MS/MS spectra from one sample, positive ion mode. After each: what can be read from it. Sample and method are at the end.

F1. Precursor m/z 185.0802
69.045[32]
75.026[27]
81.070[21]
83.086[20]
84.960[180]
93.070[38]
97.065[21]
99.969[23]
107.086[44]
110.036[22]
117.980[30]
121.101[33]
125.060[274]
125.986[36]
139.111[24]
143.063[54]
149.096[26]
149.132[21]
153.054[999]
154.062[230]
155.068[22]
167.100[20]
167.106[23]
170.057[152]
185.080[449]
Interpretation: C9H12O4, [M+H]+: 3,4,5-Trimethoxyphenol or an isomer (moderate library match). COc1cc(O)cc(OC)c1OC. Class: Benzenoids > Phenols. Eluted at 7.9 min.
Assigned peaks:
185.080 precursor
170.057 C8H10O4+•
154.062 C8H10O3+•
153.054 C8H9O3+ (loss of CH4O)
125.060 C7H9O2+ (loss of C2H4O2)

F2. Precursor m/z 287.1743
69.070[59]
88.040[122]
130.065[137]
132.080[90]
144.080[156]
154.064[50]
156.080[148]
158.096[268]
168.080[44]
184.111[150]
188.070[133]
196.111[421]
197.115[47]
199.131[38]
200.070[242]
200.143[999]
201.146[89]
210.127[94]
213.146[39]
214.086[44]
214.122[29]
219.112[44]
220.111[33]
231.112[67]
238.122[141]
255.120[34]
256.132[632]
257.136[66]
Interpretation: C17H23N2O2+; most likely C17H22N2O2 as [M+H]+. No structure assigned. Eluted at 7.9 min.
Assigned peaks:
256.132 C16H18NO2+ (loss of CH5N)
238.122 C16H16NO+ (loss of CH7NO)
231.112 C13H15N2O2+ (loss of C4H8)
219.112 C12H15N2O2+ (loss of C5H8)
214.086 C13H12NO2+ (loss of C4H11N)
210.127 C15H16N+ (loss of C2H7NO2)
200.143 C14H18N+ (loss of C3H5NO2)
200.070 C12H10NO2+ (loss of C5H13N)
196.111 C14H14N+ (loss of C3H9NO2)
188.070 C11H10NO2+ (loss of C6H13N)
184.111 C13H14N+
168.080 C12H10N+
158.096 C11H12N+
156.080 C11H10N+
154.064 C11H8N+
144.080 C10H10N+
132.080 C9H10N+
130.065 C9H8N+
88.040 C3H6NO2+
69.070 C5H9+
Candidates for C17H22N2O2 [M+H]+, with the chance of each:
CNC(Cc1c[nH]c2cccc(CC=C(C)C)c12)C(=O)O (27%)
CC(C)=CCC12CC(C(=O)O)N(C)C1Nc1ccccc12 (in silico) (5%)
other (68%)

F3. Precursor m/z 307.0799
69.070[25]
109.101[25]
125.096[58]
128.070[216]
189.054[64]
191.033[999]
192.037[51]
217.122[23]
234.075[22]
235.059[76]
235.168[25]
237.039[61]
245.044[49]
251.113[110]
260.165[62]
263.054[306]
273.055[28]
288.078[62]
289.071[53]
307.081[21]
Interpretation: Composition C15H15O7+; not identified further. Eluted at 7.9 min.
Assigned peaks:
307.081 precursor
289.071 C15H13O6+ (loss of H2O)
263.054 C13H11O6+ (loss of C2H4O)
245.044 C13H9O5+ (loss of C2H6O2)
237.039 C11H9O6+ (loss of C4H6O)
235.059 C12H11O5+ (loss of C3H4O2)
191.033 C10H7O4+
189.054 C11H9O3+

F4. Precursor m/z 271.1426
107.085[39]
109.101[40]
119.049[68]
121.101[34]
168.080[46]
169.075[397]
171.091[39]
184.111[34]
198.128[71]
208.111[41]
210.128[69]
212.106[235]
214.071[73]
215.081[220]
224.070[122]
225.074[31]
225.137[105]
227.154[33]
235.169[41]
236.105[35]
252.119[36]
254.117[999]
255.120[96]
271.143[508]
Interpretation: C16H19N2O2+; most likely C16H18N2O2 as [M+H]+. No structure assigned. Eluted at 7.9 min.
Assigned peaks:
271.143 precursor
254.117 C16H16NO2+ (loss of NH3)
225.137 C15H17N2+ (loss of CH2O2)
215.081 C12H11N2O2+ (loss of C4H8)
212.106 C14H14NO+ (loss of C2H5NO)
210.128 C15H16N+ (loss of CH3NO2)
208.111 C15H14N+ (loss of CH5NO2)
198.128 C14H16N+ (loss of C2H3NO2)
169.075 C11H9N2+
168.080 C12H10N+
119.049 C8H7O+
109.101 C8H13+
Candidates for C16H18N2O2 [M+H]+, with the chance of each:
clavicipitic acid, CC(C)=CC1NC(C(=O)O)Cc2c[nH]c3cccc1c23 (24%)
CC1=CCc2cccc3[nH]cc(c23)CC(C(=O)O)NC1 (5%)
CC(C)=CCc1cccc2c(CC(=N)C(=O)O)c[nH]c12 (in silico) (5%)
C=C(C)C=Cc1cccc2[nH]cc(CC(N)C(=O)O)c12 (4%)
other (62%)

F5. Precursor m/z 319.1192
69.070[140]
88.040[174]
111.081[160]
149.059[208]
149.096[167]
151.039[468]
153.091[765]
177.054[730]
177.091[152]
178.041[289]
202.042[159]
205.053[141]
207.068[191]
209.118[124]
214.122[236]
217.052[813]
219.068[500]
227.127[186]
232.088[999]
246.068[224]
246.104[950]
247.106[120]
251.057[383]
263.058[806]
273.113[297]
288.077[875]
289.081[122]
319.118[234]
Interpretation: C17H20ClN2O2+; most likely C17H19ClN2O2 as [M+H]+. No structure assigned. Eluted at 7.9 min.
Assigned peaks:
319.118 precursor
288.077 C16H15ClNO2+ (loss of CH5N)
263.058 C13H12ClN2O2+ (loss of C4H8)
251.057 C12H12ClN2O2+ (loss of C5H8)
246.104 C15H17ClN+ (loss of C2H3NO2)
246.068 C14H13ClNO+ (loss of C3H7NO)
232.088 C14H15ClN+ (loss of C3H5NO2)
219.068 C12H12ClN2+
217.052 C12H10ClN2+
214.122 C14H16NO+
207.068 C11H12ClN2+
205.053 C11H10ClN2+
202.042 C12H9ClN+
178.041 C10H9ClN+
177.091 C11H13O2+
153.091 C9H13O2+
149.096 C10H13O+
149.059 C9H9O2+
111.081 C7H11O+
88.040 C3H6NO2+
69.070 C5H9+

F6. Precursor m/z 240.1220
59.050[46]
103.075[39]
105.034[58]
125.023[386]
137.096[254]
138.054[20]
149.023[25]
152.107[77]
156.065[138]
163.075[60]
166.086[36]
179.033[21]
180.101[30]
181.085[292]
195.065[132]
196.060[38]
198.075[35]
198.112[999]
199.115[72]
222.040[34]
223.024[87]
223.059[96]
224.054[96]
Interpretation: Tentative: N-[1-(4-methoxy-6-oxopyran-2-yl)-2-methylpropyl]acetamide (C12H17NO4, [M+H]+), COc1cc(C(NC(C)=O)C(C)C)oc(=O)c1, or a close isomer. Class: Organoheterocyclic compounds > Pyrans. Eluted at 7.9 min.
Assigned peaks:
198.112 C10H16NO3+ (loss of C2H2O)
198.075 C9H12NO4+ (loss of C3H6)
181.085 C10H13O3+ (loss of C2H5NO)
180.101 C10H14NO2+ (loss of C2H4O2)
166.086 C9H12NO2+ (loss of C3H6O2)
156.065 C7H10NO3+ (loss of C5H8O)
152.107 C9H14NO+ (loss of C3H4O3)
138.054 C7H8NO2+
137.096 C9H13O+
125.023 C6H5O3+

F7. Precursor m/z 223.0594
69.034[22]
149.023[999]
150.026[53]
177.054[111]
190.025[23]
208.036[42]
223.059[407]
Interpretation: C11H11O5+; most likely C11H10O5 as [M+H]+. No structure assigned. Eluted at 7.9 min.
Assigned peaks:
223.059 precursor
177.054 C10H9O3+ (loss of CH2O2)
149.023 C8H5O3+ (loss of C3H6O2)
Candidates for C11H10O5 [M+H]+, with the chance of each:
ethyl 2-(1,3-benzodioxol-5-yl)-2-oxoacetate, CCOC(=O)C(=O)c1ccc2c(c1)OCO2 (5%)
2-(2-oxopropoxycarbonyl)benzoic acid, CC(=O)COC(=O)c1ccccc1C(=O)O (4%)
2-(oxiran-2-ylmethoxycarbonyl)benzoic acid, O=C(O)c1ccccc1C(=O)OCC1CO1 (3%)
other (88%)

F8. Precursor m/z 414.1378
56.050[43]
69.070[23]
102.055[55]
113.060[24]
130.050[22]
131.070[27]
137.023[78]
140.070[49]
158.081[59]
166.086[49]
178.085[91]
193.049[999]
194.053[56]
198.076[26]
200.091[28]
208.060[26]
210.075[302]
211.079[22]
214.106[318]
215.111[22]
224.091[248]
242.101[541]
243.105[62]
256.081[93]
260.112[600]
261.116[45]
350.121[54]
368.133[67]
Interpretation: Composition C18H24NO10+; not identified further. Eluted at 8.0 min.
Assigned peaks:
368.133 C17H22NO8+ (loss of CH2O2)
260.112 C11H18NO6+
256.081 C11H14NO6+
242.101 C11H16NO5+
224.091 C11H14NO4+
214.106 C10H16NO4+
210.075 C10H12NO4+
193.049 C10H9O4+
178.085 C10H12NO2+
166.086 C9H12NO2+
158.081 C7H12NO3+
140.070 C7H10NO2+
137.023 C7H5O3+
102.055 C4H8NO2+
56.050 C3H6N+

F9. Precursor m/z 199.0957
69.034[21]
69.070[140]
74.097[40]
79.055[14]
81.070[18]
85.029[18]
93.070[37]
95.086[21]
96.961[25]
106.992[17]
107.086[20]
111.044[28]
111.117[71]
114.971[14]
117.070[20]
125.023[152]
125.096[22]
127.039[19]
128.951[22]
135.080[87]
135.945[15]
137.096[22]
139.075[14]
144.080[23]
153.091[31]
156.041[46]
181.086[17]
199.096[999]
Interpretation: C10H15O4+; most likely C10H14O4 as [M+H]+. No structure assigned. Eluted at 8.0 min.
Assigned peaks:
199.096 precursor
181.086 C10H13O3+ (loss of H2O)
156.041 C7H8O4+•
153.091 C9H13O2+ (loss of CH2O2)
139.075 C8H11O2+ (loss of C2H4O2)
137.096 C9H13O+ (loss of CH2O3)
135.080 C9H11O+ (loss of CH2O2 + H2O)
127.039 C6H7O3+ (loss of C4H8O)
125.096 C8H13O+ (loss of C2H2O3)
125.023 C6H5O3+ (loss of C4H10O)
117.070 C9H9+ (loss of CH6O4)
111.117 C8H15+ (loss of C2O4)
111.044 C6H7O2+ (loss of C4H8O2)
107.086 C8H11+ (loss of C2H4O4)
95.086 C7H11+
93.070 C7H9+
85.029 C4H5O2+
81.070 C6H9+
79.055 C6H7+
69.070 C5H9+
69.034 C4H5O+

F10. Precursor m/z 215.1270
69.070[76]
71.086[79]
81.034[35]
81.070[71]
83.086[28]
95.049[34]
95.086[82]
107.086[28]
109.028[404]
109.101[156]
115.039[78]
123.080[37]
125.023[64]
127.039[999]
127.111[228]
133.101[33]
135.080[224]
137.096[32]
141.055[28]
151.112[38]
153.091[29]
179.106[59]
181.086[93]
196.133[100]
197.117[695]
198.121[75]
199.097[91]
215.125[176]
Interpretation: C11H19O4+; most likely C11H18O4 as [M+H]+. No structure assigned. Eluted at 8.0 min.
Assigned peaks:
215.125 precursor
199.097 C10H15O4+ (loss of CH4)
197.117 C11H17O3+ (loss of H2O)
181.086 C10H13O3+ (loss of CH6O)
179.106 C11H15O2+ (loss of 2 H2O)
135.080 C9H11O+ (loss of C2H8O3)
127.111 C8H15O+ (loss of C3H4O3)
127.039 C6H7O3+ (loss of C5H12O)
115.039 C5H7O3+
109.101 C8H13+
109.028 C6H5O2+
95.086 C7H11+
81.070 C6H9+
71.086 C5H11+
69.070 C5H9+

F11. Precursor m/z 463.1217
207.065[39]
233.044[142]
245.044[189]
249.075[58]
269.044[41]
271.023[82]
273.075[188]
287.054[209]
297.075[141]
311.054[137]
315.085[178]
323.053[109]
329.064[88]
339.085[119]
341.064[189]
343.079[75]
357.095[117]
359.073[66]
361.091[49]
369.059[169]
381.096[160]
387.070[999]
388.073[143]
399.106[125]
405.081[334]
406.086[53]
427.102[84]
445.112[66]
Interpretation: Composition C22H23O11+; not identified further. Eluted at 8.0 min.
Assigned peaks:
445.112 C22H21O10+ (loss of H2O)
427.102 C22H19O9+ (loss of 2 H2O)
405.081 C19H17O10+ (loss of C3H6O)
399.106 C21H19O8+ (loss of CH2O2 + H2O)
387.070 C19H15O9+ (loss of C3H8O2)
381.096 C21H17O7+ (loss of CH6O4)
369.059 C19H13O8+ (loss of C3H10O3)
361.091 C18H17O8+
357.095 C19H17O7+
343.079 C18H15O7+
341.064 C18H13O7+
339.085 C19H15O6+
329.064 C17H13O7+
315.085 C17H15O6+
311.054 C17H11O6+
297.075 C17H13O5+
287.054 C15H11O6+
273.075 C15H13O5+
269.044 C15H9O5+
249.075 C13H13O5+
245.044 C13H9O5+
233.044 C12H9O5+

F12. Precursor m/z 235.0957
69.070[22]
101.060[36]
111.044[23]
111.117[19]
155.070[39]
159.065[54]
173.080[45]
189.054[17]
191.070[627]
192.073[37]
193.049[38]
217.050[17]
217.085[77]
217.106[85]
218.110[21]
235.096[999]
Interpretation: Composition C13H15O4+; not identified further. Eluted at 8.0 min.
Assigned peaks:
235.096 precursor
217.085 C13H13O3+ (loss of H2O)
193.049 C10H9O4+ (loss of C3H6)
191.070 C11H11O3+ (loss of C2H4O)
159.065 C7H11O4+ (loss of C6H4)
155.070 C8H11O3+ (loss of C5H4O)
101.060 C5H9O2+

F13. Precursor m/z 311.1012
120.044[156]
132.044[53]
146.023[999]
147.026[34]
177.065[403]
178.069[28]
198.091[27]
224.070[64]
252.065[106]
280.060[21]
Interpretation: Neutral formula C17H14N2O4 ([M+H]+); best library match Cyclopenol, SMILES CN1C(=O)c2ccccc2NC(=O)C12OC2c1cccc(O)c1. Eluted at 8.0 min.
Assigned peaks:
280.060 C16H10NO4+ (loss of CH5N)
252.065 C15H10NO3+ (loss of C2H5NO)
224.070 C14H10NO2+ (loss of C3H5NO2)
198.091 C13H12NO+
177.065 C9H9N2O2+
132.044 C8H6NO+
120.044 C7H6NO+

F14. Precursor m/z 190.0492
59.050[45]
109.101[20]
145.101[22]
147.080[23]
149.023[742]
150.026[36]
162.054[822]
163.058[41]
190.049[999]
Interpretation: Composition C10H8NO3+; not identified further. Eluted at 8.0 min.
Assigned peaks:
190.049 precursor
162.054 C9H8NO2+ (loss of CO)
149.023 C8H5O3+ (loss of C2H3N)

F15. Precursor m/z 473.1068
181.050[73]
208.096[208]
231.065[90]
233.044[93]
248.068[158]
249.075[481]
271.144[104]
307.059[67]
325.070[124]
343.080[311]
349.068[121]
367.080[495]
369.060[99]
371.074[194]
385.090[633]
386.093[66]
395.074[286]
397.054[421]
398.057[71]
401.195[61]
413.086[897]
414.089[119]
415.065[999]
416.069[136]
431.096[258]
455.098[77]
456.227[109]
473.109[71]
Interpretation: C23H21O11+; most likely C23H20O11 as [M+H]+. No structure assigned. Eluted at 8.0 min.
Assigned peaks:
473.109 precursor
455.098 C23H19O10+ (loss of H2O)
431.096 C21H19O10+ (loss of C2H2O)
415.065 C20H15O10+ (loss of C3H6O)
413.086 C21H17O9+ (loss of C2H4O2)
397.054 C20H13O9+ (loss of C3H8O2)
395.074 C21H15O8+ (loss of C2H6O3)
385.090 C20H17O8+ (loss of C3H4O3)
371.074 C19H15O8+
369.060 C19H13O8+
367.080 C20H15O7+
343.080 C18H15O7+
325.070 C18H13O6+
307.059 C18H11O5+
249.075 C13H13O5+
248.068 C13H12O5+•
233.044 C12H9O5+
231.065 C13H11O4+
181.050 C9H9O4+

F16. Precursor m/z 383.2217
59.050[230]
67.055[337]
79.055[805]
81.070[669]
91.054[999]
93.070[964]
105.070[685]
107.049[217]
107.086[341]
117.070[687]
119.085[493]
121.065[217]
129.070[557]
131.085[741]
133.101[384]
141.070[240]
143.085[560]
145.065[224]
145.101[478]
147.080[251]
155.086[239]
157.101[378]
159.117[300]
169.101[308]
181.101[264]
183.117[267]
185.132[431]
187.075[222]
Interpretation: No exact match. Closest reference: Bufarenogin, CC12CCC(O)CC1CCC1C2C(=O)C(O)C2(C)C(c3ccc(=O)oc3)CCC12O ([M+H]+ 417.2272), shifted by -34.0055 (-H2O2). 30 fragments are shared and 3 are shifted. Ion C24H31O4+, neutral C24H30O4. The formula is firmer than the structure. Eluted at 8.0 min.
Assigned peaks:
187.075 C12H11O2+
183.117 C14H15+
169.101 C13H13+
159.117 C12H15+
157.101 C12H13+
155.086 C12H11+
147.080 C10H11O+
145.101 C11H13+
145.065 C10H9O+
143.085 C11H11+
141.070 C11H9+
133.101 C10H13+
131.085 C10H11+
129.070 C10H9+
121.065 C8H9O+
119.085 C9H11+
117.070 C9H9+
107.086 C8H11+
107.049 C7H7O+
105.070 C8H9+
93.070 C7H9+
91.054 C7H7+
81.070 C6H9+
79.055 C6H7+
67.055 C5H7+

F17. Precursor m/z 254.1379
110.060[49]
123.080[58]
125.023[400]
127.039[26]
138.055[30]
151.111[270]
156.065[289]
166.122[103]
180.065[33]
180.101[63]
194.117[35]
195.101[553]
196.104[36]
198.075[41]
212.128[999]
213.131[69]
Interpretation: Putatively N-[1-(4-methoxy-6-oxopyran-2-yl)-2-methylbutyl]acetamide (C13H19NO4, [M+H]+): CCC(C)C(NC(C)=O)c1cc(OC)cc(=O)o1. (Pyrans). Eluted at 8.0 min.
Assigned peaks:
212.128 C11H18NO3+ (loss of C2H2O)
198.075 C9H12NO4+ (loss of C4H8)
195.101 C11H15O3+ (loss of C2H5NO)
194.117 C11H16NO2+ (loss of C2H4O2)
180.101 C10H14NO2+ (loss of C3H6O2)
180.065 C9H10NO3+ (loss of C4H10O)
166.122 C10H16NO+ (loss of C3H4O3)
156.065 C7H10NO3+ (loss of C6H10O)
151.111 C10H15O+
138.055 C7H8NO2+
127.039 C6H7O3+
125.023 C6H5O3+
123.080 C8H11O+
110.060 C6H8NO+

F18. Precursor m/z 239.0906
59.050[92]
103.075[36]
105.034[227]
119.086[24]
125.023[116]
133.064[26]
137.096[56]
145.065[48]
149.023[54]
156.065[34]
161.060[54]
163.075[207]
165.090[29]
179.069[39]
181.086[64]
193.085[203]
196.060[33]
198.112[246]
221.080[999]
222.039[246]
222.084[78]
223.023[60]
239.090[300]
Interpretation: C12H15O5+; most likely C12H14O5 as [M+H]+. No structure assigned. Eluted at 8.0 min.
Assigned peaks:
239.090 precursor
221.080 C12H13O4+ (loss of H2O)
193.085 C11H13O3+ (loss of CH2O2)
181.086 C10H13O3+ (loss of C2H2O2)
163.075 C10H11O2+ (loss of C2H4O3)
161.060 C10H9O2+ (loss of C2H6O3)
149.023 C8H5O3+ (loss of C4H10O2)
145.065 C10H9O+ (loss of C2H6O4)
137.096 C9H13O+
125.023 C6H5O3+
105.034 C7H5O+
59.050 C3H7O+

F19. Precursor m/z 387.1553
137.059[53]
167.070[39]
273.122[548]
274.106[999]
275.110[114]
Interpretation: No confident match or formula. Eluted at 8.1 min.

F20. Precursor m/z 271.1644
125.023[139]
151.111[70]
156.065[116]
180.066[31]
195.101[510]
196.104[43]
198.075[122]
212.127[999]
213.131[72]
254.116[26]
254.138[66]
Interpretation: C13H23N2O4+; most likely C13H19NO4 as [M+NH4]+. No structure assigned. Eluted at 8.1 min.
Assigned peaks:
254.138 C13H20NO4+ (loss of NH3)
212.127 C11H18NO3+ (loss of C2H5NO)
198.075 C9H12NO4+ (loss of C4H11N)
195.101 C11H15O3+ (loss of C2H8N2O)
156.065 C7H10NO3+
151.111 C10H15O+
125.023 C6H5O3+
Candidates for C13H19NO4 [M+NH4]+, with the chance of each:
N-[1-(4-methoxy-6-oxopyran-2-yl)-2-methylbutyl]acetamide, CCC(C)C(NC(C)=O)c1cc(OC)cc(=O)o1 (40%)
Campyrone B, COc1cc(C(CC(C)C)NC(C)=O)oc(=O)c1 (23%)
other (37%)

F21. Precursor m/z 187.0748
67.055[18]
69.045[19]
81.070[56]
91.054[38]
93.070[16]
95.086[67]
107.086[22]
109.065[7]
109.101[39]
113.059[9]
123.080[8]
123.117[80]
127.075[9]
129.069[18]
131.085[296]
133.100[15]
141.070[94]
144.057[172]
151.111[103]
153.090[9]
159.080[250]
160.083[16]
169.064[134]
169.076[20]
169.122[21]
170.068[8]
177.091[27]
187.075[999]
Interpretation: Composition C12H11O2+; not identified further. Eluted at 8.1 min.
Assigned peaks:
187.075 precursor
169.064 C12H9O+ (loss of H2O)
159.080 C11H11O+ (loss of CO)
144.057 C10H8O+•
141.070 C11H9+ (loss of CH2O2)
131.085 C10H11+ (loss of C2O2)
129.069 C10H9+ (loss of C2H2O2)
91.054 C7H7+ (loss of C5H4O2)
67.055 C5H7+

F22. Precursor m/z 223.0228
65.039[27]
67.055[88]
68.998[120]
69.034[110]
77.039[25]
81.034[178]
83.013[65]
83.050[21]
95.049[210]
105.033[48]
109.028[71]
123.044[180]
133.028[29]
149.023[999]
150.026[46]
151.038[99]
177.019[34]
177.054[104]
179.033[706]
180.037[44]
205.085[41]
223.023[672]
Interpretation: Composition C10H7O6+; not identified further. Eluted at 8.1 min.
Assigned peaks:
223.023 precursor
179.033 C9H7O4+ (loss of CO2)
151.038 C8H7O3+ (loss of C2O3)
149.023 C8H5O3+ (loss of C2H2O3)
123.044 C7H7O2+ (loss of C3O4)
109.028 C6H5O2+
105.033 C7H5O+
83.013 C4H3O2+
68.998 C3HO2+

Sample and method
Organisms in the study include: Bacteria, Fungi
Instrument: Q Exactive Plus
This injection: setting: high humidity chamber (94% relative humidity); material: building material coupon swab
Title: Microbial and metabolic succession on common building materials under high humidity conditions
Keywords: metabolomics, built environment
MassIVE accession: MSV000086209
